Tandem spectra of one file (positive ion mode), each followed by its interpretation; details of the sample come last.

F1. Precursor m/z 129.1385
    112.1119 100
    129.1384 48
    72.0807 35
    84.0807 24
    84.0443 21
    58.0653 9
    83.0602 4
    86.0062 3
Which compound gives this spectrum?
Composition C7H17N2+; not identified further. May be an in-source fragment. Estimated probability 1.00. tR 43 s.

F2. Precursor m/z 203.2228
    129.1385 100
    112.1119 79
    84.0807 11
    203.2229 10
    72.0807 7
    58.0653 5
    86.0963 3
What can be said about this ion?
C10H26N4, seen as [M+H]+. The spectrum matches Spermine, NCCCNCCCCNCCCN (MSI level 2). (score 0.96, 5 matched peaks). tR 43 s.

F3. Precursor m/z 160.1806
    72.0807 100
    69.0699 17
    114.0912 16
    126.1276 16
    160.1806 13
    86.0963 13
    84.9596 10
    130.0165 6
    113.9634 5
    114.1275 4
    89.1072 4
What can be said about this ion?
Composition C8H22N3+; not identified further. Likely class: Organonitrogen compounds. Estimated probability 1.00. tR 44 s.

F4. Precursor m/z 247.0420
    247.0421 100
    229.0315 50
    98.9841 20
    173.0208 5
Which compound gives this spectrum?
Likely formula C7H12O8 ([M+Na]+, ion C7H12NaO8+). Estimated probability 0.98. tR 55 s.
Chance of each structure for C7H12O8 [M+Na]+: 2,3,4,5,6-pentahydroxy-7-oxoheptanoic acid, O=CC(O)C(O)C(O)C(O)C(O)C(=O)O 0.08 | 2,3-dihydroxy-3-(3,4,5-trihydroxyoxolan-2-yl)propanoic acid, O=C(O)C(O)C(O)C1OC(O)C(O)C1O 0.07 | 2,3,4,5-tetrahydroxyheptanedioic acid, O=C(O)CC(O)C(O)C(O)C(O)C(=O)O 0.04 | something else 0.81

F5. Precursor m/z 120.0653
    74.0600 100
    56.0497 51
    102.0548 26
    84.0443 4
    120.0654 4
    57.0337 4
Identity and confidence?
Likely formula C4H9NO3 ([M+H]+, ion C4H10NO3+). Likely class: Carboxylic acids and derivatives. Estimated probability 1.00. tR 55 s.
Chance of each structure for C4H9NO3 [M+H]+: threonine, CC(O)C(N)C(=O)O 0.16 | something else 0.84

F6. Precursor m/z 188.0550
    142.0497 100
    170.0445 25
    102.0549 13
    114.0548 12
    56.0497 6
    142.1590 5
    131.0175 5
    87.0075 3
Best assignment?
Composition C7H10NO5+; not identified further. Likely class: Carboxylic acids and derivatives. Estimated probability 1.00. tR 83 s.
Chance of each structure for C7H9NO5 [M+H]+: Macpca, O=C(O)CC(=O)NC1(C(=O)O)CC1 0.25 | something else 0.75

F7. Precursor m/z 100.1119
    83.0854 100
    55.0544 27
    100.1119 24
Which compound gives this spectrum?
Composition C6H14N+; not identified further. Likely class: Organonitrogen compounds. Estimated probability 1.00. tR 102 s.

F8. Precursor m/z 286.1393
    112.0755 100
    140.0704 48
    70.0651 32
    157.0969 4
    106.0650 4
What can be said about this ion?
Likely formula C12H19N3O5 ([M+H]+, ion C12H20N3O5+). Likely class: Carboxylic acids and derivatives. Estimated probability 1.00. tR 112 s.
Chance of each structure for C12H19N3O5 [M+H]+: CC(=O)N1CCCC1C(=O)NC(CCC(N)=O)C(=O)O (in silico) 0.15 | something else 0.85

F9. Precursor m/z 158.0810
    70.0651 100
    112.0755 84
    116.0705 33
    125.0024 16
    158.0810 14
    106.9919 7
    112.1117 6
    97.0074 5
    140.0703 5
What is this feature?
Composition C7H12NO3+; not identified further. Likely class: Carboxylic acids and derivatives. Estimated probability 1.00. tR 148 s.

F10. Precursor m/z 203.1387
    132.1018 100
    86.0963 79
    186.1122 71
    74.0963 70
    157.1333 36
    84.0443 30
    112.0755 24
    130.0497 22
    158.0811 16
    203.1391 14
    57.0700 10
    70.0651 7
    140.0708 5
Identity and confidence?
Likely formula C9H18N2O3 ([M+H]+, ion C9H19N2O3+). Likely class: Carboxylic acids and derivatives. Estimated probability 0.93. tR 150 s.
Chance of each structure for C9H18N2O3 [M+H]+: 2-amino-5-(butylamino)-5-oxopentanoic acid, CCCCNC(=O)CCC(N)C(=O)O 0.05 | 2-amino-5-(2-methylpropylamino)-5-oxopentanoic acid, CC(C)CNC(=O)CCC(N)C(=O)O (in silico) 0.05 | something else 0.90

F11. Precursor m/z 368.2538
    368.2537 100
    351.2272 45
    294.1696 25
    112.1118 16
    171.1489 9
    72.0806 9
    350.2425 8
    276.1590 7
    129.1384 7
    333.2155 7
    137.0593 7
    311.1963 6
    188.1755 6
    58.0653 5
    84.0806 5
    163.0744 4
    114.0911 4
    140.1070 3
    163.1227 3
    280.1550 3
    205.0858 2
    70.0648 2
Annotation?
Likely formula C19H33N3O4 ([M+H]+, ion C19H34N3O4+). Likely class: Phenols. Estimated probability 0.99. tR 154 s.
Chance of each structure for C19H33N3O4 [M+H]+: COc1cc(CCC(O)CC(=O)NCCCCNCCCN)ccc1O (in silico) 0.22 | something else 0.78

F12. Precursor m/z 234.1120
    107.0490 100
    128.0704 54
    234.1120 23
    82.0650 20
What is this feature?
Composition C13H16NO3+; not identified further. Estimated probability 1.00. tR 159 s.

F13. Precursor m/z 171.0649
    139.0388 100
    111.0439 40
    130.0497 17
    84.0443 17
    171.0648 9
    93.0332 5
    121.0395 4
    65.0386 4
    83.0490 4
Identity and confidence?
Likely formula C8H10O4 ([M+H]+, ion C8H11O4+). Estimated probability 0.99. tR 162 s.

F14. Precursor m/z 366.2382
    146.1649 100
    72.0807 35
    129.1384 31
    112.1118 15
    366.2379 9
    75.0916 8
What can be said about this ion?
Likely formula C19H31N3O4 ([M+H]+, ion C19H32N3O4+). Estimated probability 0.94. tR 164 s.

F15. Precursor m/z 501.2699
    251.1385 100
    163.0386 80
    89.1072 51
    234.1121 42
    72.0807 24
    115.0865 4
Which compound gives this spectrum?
Composition C26H37N4O6+; not identified further. Likely class: Cinnamic acids and derivatives. Estimated probability 0.97. tR 172 s.

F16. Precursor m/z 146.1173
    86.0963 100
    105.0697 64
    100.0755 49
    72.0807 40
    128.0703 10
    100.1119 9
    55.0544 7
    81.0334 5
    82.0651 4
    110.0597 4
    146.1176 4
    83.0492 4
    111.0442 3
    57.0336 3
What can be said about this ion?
Composition C7H16NO2+; not identified further. Likely class: Carboxylic acids and derivatives. Estimated probability 1.00. tR 177 s.

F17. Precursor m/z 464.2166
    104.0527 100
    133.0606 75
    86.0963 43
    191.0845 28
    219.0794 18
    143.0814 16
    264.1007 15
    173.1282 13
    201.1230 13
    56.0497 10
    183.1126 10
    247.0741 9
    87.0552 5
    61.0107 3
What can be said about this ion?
Likely formula C18H33N5O7S ([M+H]+, ion C18H34N5O7S+). Likely class: Polypeptides. Estimated probability 1.00. tR 189 s.
Chance of each structure for C18H33N5O7S [M+H]+: CCC(C)C(N)C(=O)NC(CO)C(=O)NC(CCSC)C(=O)NC(CC(N)=O)C(=O)O (in silico) 0.13 | something else 0.87

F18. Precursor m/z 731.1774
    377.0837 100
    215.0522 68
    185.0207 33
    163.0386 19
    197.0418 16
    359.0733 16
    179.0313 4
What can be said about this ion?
Composition C32H36NaO18+; not identified further. Estimated probability 0.98. tR 194 s.

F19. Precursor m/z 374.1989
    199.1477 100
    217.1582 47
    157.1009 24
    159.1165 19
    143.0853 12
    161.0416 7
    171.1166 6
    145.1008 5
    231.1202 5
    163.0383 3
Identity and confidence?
Composition C18H32NO5S+; not identified further. Likely class: Carboxylic acids and derivatives. Estimated probability 0.94. tR 195 s.

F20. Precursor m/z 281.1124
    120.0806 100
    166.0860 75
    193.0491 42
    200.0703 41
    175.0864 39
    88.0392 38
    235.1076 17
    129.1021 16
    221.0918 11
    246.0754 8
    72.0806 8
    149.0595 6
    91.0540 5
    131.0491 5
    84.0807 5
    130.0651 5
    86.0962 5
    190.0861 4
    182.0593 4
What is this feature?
C13H16N2O5, seen as [M+H]+. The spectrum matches Asp-Phe, NC(CC(=O)O)C(O)=NC(Cc1ccccc1)C(=O)O (MSI level 2). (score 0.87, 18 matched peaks). tR 196 s.

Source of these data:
Sample origin: Nicotiana benthamiana
Instrument: Q Exactive
This injection: genotype: transient expression of PmSPS1 and KOMT1
Study: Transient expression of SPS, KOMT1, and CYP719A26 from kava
Keywords: PmCYP719A26, kava
